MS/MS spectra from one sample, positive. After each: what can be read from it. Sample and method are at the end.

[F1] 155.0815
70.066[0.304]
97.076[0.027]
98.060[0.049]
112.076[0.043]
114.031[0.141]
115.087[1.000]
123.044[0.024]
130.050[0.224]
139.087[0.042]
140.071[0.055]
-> Ion formula C7H11N2O2+; adduct and structure open. It comes off at 3.2 min.
Assigned peaks: 70.066 = C4H8N+ loss of C3H3NO2; 98.060 = C5H8NO+ loss of C2H3NO; 112.076 = C6H10NO+ loss of HNCO

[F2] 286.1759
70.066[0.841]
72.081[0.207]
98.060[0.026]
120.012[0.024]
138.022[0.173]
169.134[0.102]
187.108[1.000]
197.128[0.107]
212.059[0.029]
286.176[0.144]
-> Likely formula C13H23N3O4 ([M+H]+, ion C13H24N3O4+). It comes off at 2.3 min.
Assigned peaks: 70.066 = C4H8N+; 72.081 = C4H10N+; 169.134 = C9H17N2O+ loss of C4H7NO3; 187.108 = C8H15N2O3+ loss of C5H9NO; 197.128 = C10H17N2O2+ loss of C3H7NO2; 286.176 = precursor

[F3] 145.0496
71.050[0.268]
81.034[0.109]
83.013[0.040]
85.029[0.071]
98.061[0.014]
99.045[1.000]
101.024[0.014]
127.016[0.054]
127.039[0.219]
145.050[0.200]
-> Ion formula C6H9O4+; adduct and structure open. It comes off at 3.6 min.
Assigned peaks: 71.050 = C4H7O+ loss of C2H2O3; 81.034 = C5H5O+ loss of CH2O2 + H2O; 85.029 = C4H5O2+ loss of C2H4O2; 99.045 = C5H7O2+ loss of CH2O2; 127.039 = C6H7O3+ loss of H2O; 145.050 = precursor

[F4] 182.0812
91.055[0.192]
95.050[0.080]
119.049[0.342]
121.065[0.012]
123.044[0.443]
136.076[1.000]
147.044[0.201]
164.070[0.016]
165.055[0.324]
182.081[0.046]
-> Level 2: Tyrosine | C9H11NO3 | [M+H]+ | NC(Cc1ccc(O)cc1)C(=O)O. It comes off at 2.2 min.
Assigned peaks: 91.055 = C7H7+ loss of C2H5NO3; 95.050 = C6H7O+ loss of C3H5NO2; 119.049 = C8H7O+ loss of CH5NO2; 123.044 = C7H7O2+ loss of C2H5NO; 136.076 = C8H10NO+ loss of CH2O2; 147.044 = C9H7O2+ loss of H2O + NH3; 165.055 = C9H9O3+ loss of NH3; 182.081 = precursor

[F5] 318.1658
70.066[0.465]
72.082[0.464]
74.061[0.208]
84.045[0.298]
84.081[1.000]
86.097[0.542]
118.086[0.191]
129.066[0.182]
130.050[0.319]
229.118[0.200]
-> Ion formula C13H24N3O6+; adduct and structure open. It comes off at 2.8 min.
Assigned peaks: 70.066 = C4H8N+; 72.082 = C4H10N+; 74.061 = C3H8NO+; 84.045 = C4H6NO+; 84.081 = C5H10N+; 86.097 = C5H12N+; 118.086 = C5H12NO2+; 129.066 = C5H9N2O2+ loss of C8H15NO4; 130.050 = C5H8NO3+ loss of C8H16N2O3; 229.118 = C10H17N2O4+ loss of C3H7NO2

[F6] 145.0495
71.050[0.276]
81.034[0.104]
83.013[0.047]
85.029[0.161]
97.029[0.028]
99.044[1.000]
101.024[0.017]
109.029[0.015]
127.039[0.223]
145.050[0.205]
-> Ion formula C6H9O4+; adduct and structure open. It comes off at 2.5 min.
Assigned peaks: 71.050 = C4H7O+ loss of C2H2O3; 81.034 = C5H5O+ loss of CH2O2 + H2O; 83.013 = C4H3O2+ loss of C2H6O2; 85.029 = C4H5O2+ loss of C2H4O2; 99.044 = C5H7O2+ loss of CH2O2; 127.039 = C6H7O3+ loss of H2O; 145.050 = precursor

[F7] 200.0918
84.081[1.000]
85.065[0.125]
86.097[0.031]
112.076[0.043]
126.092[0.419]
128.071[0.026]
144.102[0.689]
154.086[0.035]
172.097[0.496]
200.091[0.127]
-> Ion formula C9H14NO4+; adduct and structure open. It comes off at 3.4 min.
Candidates for C9H13NO4 [M+H]+, with the chance of each: 1-(2-oxopropanoyl)piperidine-2-carboxylic acid, CC(=O)C(=O)N1CCCCC1C(=O)O (16%); other (84%)
Assigned peaks: 84.081 = C5H10N+ loss of C4H4O4; 85.065 = C5H9O+ loss of C4H5NO3; 112.076 = C6H10NO+ loss of C3H4O3; 126.092 = C7H12NO+ loss of C2H2O3; 144.102 = C7H14NO2+ loss of C2O2; 172.097 = C8H14NO3+ loss of CO; 200.091 = precursor

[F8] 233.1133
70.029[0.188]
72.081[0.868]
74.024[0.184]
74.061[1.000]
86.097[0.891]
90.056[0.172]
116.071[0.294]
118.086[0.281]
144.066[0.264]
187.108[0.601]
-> Likely formula C9H16N2O5 ([M+H]+, ion C9H17N2O5+). It comes off at 3.0 min.
Assigned peaks: 70.029 = C3H4NO+ loss of C6H13NO4; 72.081 = C4H10N+ loss of C5H7NO5; 74.024 = C2H4NO2+ loss of C7H13NO3; 74.061 = C3H8NO+ loss of C6H9NO4; 86.097 = C5H12N+ loss of C4H5NO5; 90.056 = C3H8NO2+ loss of C6H9NO3; 116.071 = C5H10NO2+ loss of C4H7NO3; 118.086 = C5H12NO2+ loss of C4H5NO3; 144.066 = C6H10NO3+ loss of C3H7NO2; 187.108 = C8H15N2O3+ loss of CH2O2

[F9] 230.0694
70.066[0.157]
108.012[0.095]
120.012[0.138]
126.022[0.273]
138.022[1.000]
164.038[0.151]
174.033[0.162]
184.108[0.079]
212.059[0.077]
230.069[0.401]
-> C6H15NO6S, [M+H]+: TES or an isomer (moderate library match). OCC(CO)(CO)NCCS(=O)(=O)O. It comes off at 2.4 min.
Assigned peaks: 108.012 = C2H6NO2S+ loss of C4H10O4; 120.012 = C3H6NO2S+ loss of C3H10O4; 126.022 = C2H8NO3S+ loss of C4H8O3; 138.022 = C3H8NO3S+ loss of C3H8O3; 164.038 = C5H10NO3S+ loss of CH6O3; 212.059 = C6H14NO5S+ loss of H2O; 230.069 = precursor

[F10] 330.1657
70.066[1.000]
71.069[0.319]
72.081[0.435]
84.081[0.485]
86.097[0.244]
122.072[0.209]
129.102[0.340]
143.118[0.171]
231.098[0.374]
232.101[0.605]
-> Likely formula C14H23N3O6 ([M+H]+, ion C14H24N3O6+). It comes off at 2.7 min.
Assigned peaks: 70.066 = C4H8N+; 72.081 = C4H10N+; 84.081 = C5H10N+; 86.097 = C5H12N+; 122.072 = C6H8N3+; 129.102 = C6H13N2O+; 143.118 = C7H15N2O+ loss of C7H9NO5; 231.098 = C9H15N2O5+ loss of C5H9NO

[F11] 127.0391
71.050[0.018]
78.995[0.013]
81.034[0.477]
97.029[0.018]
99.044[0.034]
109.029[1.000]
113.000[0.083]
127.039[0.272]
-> Ion formula C6H7O3+; adduct and structure open. It comes off at 2.5 min.
Assigned peaks: 81.034 = C5H5O+ loss of CH2O2; 109.029 = C6H5O2+ loss of H2O; 127.039 = precursor

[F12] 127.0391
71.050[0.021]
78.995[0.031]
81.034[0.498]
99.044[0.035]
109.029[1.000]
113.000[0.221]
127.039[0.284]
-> Ion formula C6H7O3+; adduct and structure open. It comes off at 2.9 min.
Assigned peaks: 81.034 = C5H5O+ loss of CH2O2; 109.029 = C6H5O2+ loss of H2O; 127.039 = precursor

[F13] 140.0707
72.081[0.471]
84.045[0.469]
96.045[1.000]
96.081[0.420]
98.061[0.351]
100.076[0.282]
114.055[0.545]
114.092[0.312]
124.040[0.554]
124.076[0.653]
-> Ion formula C7H10NO2+; adduct and structure open. It comes off at 2.4 min.
Assigned peaks: 84.045 = C4H6NO+ loss of C3H4O; 96.045 = C5H6NO+ loss of C2H4O; 96.081 = C6H10N+ loss of CO2; 98.061 = C5H8NO+ loss of C2H2O; 114.055 = C5H8NO2+ loss of C2H2; 124.040 = C6H6NO2+ loss of CH4

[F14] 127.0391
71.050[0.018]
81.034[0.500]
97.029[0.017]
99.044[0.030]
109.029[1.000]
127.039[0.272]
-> Ion formula C6H7O3+; adduct and structure open. It comes off at 2.1 min.
Assigned peaks: 81.034 = C5H5O+ loss of CH2O2; 109.029 = C6H5O2+ loss of H2O; 127.039 = precursor

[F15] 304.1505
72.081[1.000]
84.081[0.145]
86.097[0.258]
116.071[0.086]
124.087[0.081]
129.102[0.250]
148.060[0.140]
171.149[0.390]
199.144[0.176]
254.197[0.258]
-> Likely formula C12H21N3O6 ([M+H]+, ion C12H22N3O6+). It comes off at 1.8 min.
Assigned peaks: 72.081 = C4H10N+; 84.081 = C5H10N+; 86.097 = C5H12N+; 116.071 = C5H10NO2+ loss of C7H12N2O4; 124.087 = C6H10N3+ loss of C6H12O6; 129.102 = C6H13N2O+ loss of C6H9NO5; 148.060 = C5H10NO4+ loss of C7H12N2O2; 171.149 = C9H19N2O+ loss of C3H3NO5; 199.144 = C10H19N2O2+ loss of C2H3NO4

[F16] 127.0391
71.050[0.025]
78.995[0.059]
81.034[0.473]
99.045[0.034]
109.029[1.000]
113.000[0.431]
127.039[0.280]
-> Ion formula C6H7O3+; adduct and structure open. It comes off at 3.3 min.
Assigned peaks: 81.034 = C5H5O+ loss of CH2O2; 109.029 = C6H5O2+ loss of H2O; 127.039 = precursor

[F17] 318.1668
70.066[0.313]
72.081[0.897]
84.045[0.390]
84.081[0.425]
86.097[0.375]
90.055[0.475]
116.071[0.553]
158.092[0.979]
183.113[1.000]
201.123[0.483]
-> Likely formula C13H23N3O6 ([M+H]+, ion C13H24N3O6+). It comes off at 1.9 min.
Assigned peaks: 70.066 = C4H8N+; 72.081 = C4H10N+; 84.045 = C4H6NO+; 84.081 = C5H10N+; 86.097 = C5H12N+; 90.055 = C3H8NO2+; 116.071 = C5H10NO2+; 158.092 = C6H12N3O2+ loss of C7H12O4; 183.113 = C9H15N2O2+ loss of C4H9NO4; 201.123 = C9H17N2O3+ loss of C4H7NO3

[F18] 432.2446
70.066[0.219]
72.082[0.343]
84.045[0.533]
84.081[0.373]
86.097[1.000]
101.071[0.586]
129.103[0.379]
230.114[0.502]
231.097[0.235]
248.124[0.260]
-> Likely formula C18H33N5O7 ([M+H]+, ion C18H34N5O7+). It comes off at 2.5 min.
Assigned peaks: 70.066 = C4H8N+; 72.082 = C4H10N+; 84.045 = C4H6NO+; 84.081 = C5H10N+; 86.097 = C5H12N+; 101.071 = C4H9N2O+; 129.103 = C6H13N2O+; 230.114 = C9H16N3O4+; 231.097 = C9H15N2O5+; 248.124 = C9H18N3O5+ loss of C9H16N2O2

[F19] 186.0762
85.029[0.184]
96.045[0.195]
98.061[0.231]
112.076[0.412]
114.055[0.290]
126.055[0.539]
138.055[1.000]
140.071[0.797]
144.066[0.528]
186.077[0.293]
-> Ion formula C8H12NO4+; adduct and structure open. It comes off at 3.4 min.
Assigned peaks: 85.029 = C4H5O2+ loss of C4H7NO2; 96.045 = C5H6NO+ loss of C3H6O3; 98.061 = C5H8NO+ loss of C3H4O3; 112.076 = C6H10NO+ loss of C2H2O3; 114.055 = C5H8NO2+ loss of C3H4O2; 126.055 = C6H8NO2+ loss of C2H4O2; 138.055 = C7H8NO2+ loss of CH4O2; 140.071 = C7H10NO2+ loss of CH2O2; 144.066 = C6H10NO3+ loss of C2H2O; 186.077 = precursor

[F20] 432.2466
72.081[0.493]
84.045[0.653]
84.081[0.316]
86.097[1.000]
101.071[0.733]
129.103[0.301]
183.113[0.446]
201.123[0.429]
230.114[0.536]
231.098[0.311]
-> Likely formula C18H33N5O7 ([M+H]+, ion C18H34N5O7+). It comes off at 2.6 min.
Assigned peaks: 72.081 = C4H10N+; 84.045 = C4H6NO+; 84.081 = C5H10N+; 86.097 = C5H12N+; 101.071 = C4H9N2O+; 129.103 = C6H13N2O+; 183.113 = C9H15N2O2+; 201.123 = C9H17N2O3+; 230.114 = C9H16N3O4+; 231.098 = C9H15N2O5+

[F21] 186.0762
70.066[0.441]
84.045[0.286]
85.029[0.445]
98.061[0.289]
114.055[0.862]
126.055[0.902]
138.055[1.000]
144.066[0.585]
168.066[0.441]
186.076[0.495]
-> Ion formula C8H12NO4+; adduct and structure open. It comes off at 2.4 min.
Assigned peaks: 70.066 = C4H8N+ loss of C4H4O4; 84.045 = C4H6NO+ loss of C4H6O3; 85.029 = C4H5O2+ loss of C4H7NO2; 98.061 = C5H8NO+ loss of C3H4O3; 114.055 = C5H8NO2+ loss of C3H4O2; 126.055 = C6H8NO2+ loss of C2H4O2; 138.055 = C7H8NO2+ loss of CH4O2; 144.066 = C6H10NO3+ loss of C2H2O; 168.066 = C8H10NO3+ loss of H2O; 186.076 = precursor

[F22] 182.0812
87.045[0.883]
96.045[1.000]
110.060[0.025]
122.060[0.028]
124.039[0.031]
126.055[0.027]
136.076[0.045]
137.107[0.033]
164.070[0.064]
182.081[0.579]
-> Ion formula C9H12NO3+; adduct and structure open. It comes off at 1.7 min.
Candidates for C9H11NO3 [M+H]+, with the chance of each: 4-(4-oxo-1-pyridinyl)butanoic acid, O=C(O)CCCn1ccc(=O)cc1 (6%); 4-(2-oxo-1-pyridinyl)butanoic acid, O=C(O)CCCn1ccccc1=O (4%); O=C([O-])CCC[n+]1cccc(O)c1 (in silico) (4%); other (86%)
Assigned peaks: 87.045 = C4H7O2+ loss of C5H5NO; 96.045 = C5H6NO+ loss of C4H6O2; 136.076 = C8H10NO+ loss of CH2O2; 164.070 = C9H10NO2+ loss of H2O; 182.081 = precursor

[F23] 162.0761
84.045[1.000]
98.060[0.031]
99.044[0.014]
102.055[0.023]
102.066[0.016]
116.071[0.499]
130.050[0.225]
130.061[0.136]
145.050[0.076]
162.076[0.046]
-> Neutral formula C6H11NO4 ([M+H]+); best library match Glutamic acid gamma methyl ester, SMILES COC(=O)CCC(N)C(=O)O. It comes off at 1.3 min.
Assigned peaks: 84.045 = C4H6NO+ loss of C2H6O3; 98.060 = C5H8NO+ loss of CH2O2 + H2O; 99.044 = C5H7O2+ loss of CH5NO2; 102.055 = C4H8NO2+ loss of C2H4O2; 116.071 = C5H10NO2+ loss of CH2O2; 130.050 = C5H8NO3+ loss of CH4O; 145.050 = C6H9O4+ loss of NH3; 162.076 = precursor

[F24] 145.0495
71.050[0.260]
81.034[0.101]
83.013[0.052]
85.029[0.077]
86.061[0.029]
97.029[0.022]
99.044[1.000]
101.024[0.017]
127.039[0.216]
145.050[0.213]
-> Ion formula C6H9O4+; adduct and structure open. It comes off at 2.1 min.
Assigned peaks: 71.050 = C4H7O+ loss of C2H2O3; 81.034 = C5H5O+ loss of CH2O2 + H2O; 83.013 = C4H3O2+ loss of C2H6O2; 85.029 = C4H5O2+ loss of C2H4O2; 99.044 = C5H7O2+ loss of CH2O2; 127.039 = C6H7O3+ loss of H2O; 145.050 = precursor

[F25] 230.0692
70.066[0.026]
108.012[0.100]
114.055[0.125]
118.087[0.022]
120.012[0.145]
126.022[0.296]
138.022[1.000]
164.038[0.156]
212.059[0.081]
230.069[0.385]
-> TES, C6H15NO6S, [M+H]+, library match (level 2). SMILES O=S(=O)(O)CCNC(CO)(CO)CO. It comes off at 2.0 min.
Assigned peaks: 108.012 = C2H6NO2S+ loss of C4H10O4; 120.012 = C3H6NO2S+ loss of C3H10O4; 126.022 = C2H8NO3S+ loss of C4H8O3; 138.022 = C3H8NO3S+ loss of C3H8O3; 164.038 = C5H10NO3S+ loss of CH6O3; 212.059 = C6H14NO5S+ loss of H2O; 230.069 = precursor

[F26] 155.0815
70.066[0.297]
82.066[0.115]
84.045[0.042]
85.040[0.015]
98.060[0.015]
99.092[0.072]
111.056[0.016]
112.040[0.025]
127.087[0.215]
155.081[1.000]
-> Cyclo-prolylglycine, O=C1NCC(=O)N2CCCC12 or a close isomer (C7H10N2O2, [M+H]+). It comes off at 3.1 min.
Candidates for C7H10N2O2 [M+H]+, with the chance of each: Cyclo-prolylglycine, O=C1NCC(=O)N2CCCC12 (90%); other (10%)
Assigned peaks: 70.066 = C4H8N+ loss of C3H3NO2; 82.066 = C5H8N+ loss of C2H3NO2; 84.045 = C4H6NO+ loss of C3H5NO; 85.040 = C3H5N2O+ loss of C4H6O; 98.060 = C5H8NO+ loss of C2H3NO; 99.092 = C5H11N2+ loss of C2O2; 111.056 = C5H7N2O+ loss of C2H4O; 112.040 = C5H6NO2+ loss of C2H5N; 127.087 = C6H11N2O+ loss of CO; 155.081 = precursor

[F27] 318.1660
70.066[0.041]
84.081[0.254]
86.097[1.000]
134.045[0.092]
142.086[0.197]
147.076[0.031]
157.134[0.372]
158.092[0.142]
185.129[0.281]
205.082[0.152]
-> Likely formula C13H23N3O6 ([M+H]+, ion C13H24N3O6+). It comes off at 2.7 min.
Assigned peaks: 70.066 = C4H8N+; 84.081 = C5H10N+; 86.097 = C5H12N+; 134.045 = C4H8NO4+ loss of C9H16N2O2; 142.086 = C7H12NO2+ loss of C6H12N2O4; 157.134 = C8H17N2O+ loss of C5H7NO5; 158.092 = C6H12N3O2+ loss of C7H12O4; 185.129 = C9H17N2O2+ loss of C4H7NO4; 205.082 = C7H13N2O5+ loss of C6H11NO

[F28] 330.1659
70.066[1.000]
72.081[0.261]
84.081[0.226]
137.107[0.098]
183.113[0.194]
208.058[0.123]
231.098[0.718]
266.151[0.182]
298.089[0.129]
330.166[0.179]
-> Likely formula C14H23N3O6 ([M+H]+, ion C14H24N3O6+). It comes off at 2.6 min.
Candidates for C14H23N3O6 [M+H]+, with the chance of each: Val-Pro-Asp, CC(C)C(N)C(=O)N1CCCC1C(=O)NC(CC(=O)O)C(=O)O (43%); other (57%)
Assigned peaks: 70.066 = C4H8N+; 72.081 = C4H10N+; 84.081 = C5H10N+; 137.107 = C8H13N2+ loss of C6H11NO6; 183.113 = C9H15N2O2+ loss of C5H9NO4; 231.098 = C9H15N2O5+ loss of C5H9NO; 266.151 = C13H20N3O3+ loss of CH2O2 + H2O; 330.166 = precursor

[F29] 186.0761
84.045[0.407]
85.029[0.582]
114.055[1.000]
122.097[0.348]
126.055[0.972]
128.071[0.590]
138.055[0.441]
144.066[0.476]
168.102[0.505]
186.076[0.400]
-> Ion formula C8H12NO4+; adduct and structure open. It comes off at 2.0 min.
Assigned peaks: 84.045 = C4H6NO+ loss of C4H6O3; 85.029 = C4H5O2+ loss of C4H7NO2; 114.055 = C5H8NO2+ loss of C3H4O2; 126.055 = C6H8NO2+ loss of C2H4O2; 128.071 = C6H10NO2+ loss of C2H2O2; 138.055 = C7H8NO2+ loss of CH4O2; 144.066 = C6H10NO3+ loss of C2H2O; 186.076 = precursor

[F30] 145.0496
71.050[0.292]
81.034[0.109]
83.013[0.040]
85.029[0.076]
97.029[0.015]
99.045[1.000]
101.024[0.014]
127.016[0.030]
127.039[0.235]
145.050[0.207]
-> Ion formula C6H9O4+; adduct and structure open. It comes off at 3.1 min.
Assigned peaks: 71.050 = C4H7O+ loss of C2H2O3; 81.034 = C5H5O+ loss of CH2O2 + H2O; 83.013 = C4H3O2+ loss of C2H6O2; 85.029 = C4H5O2+ loss of C2H4O2; 99.045 = C5H7O2+ loss of CH2O2; 127.039 = C6H7O3+ loss of H2O; 145.050 = precursor

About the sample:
Sample origin: Streptomyces cattleya
MS platform: Q Exactive
Sample: extract: methanol; medium: R5A; genotype: wild type
Title: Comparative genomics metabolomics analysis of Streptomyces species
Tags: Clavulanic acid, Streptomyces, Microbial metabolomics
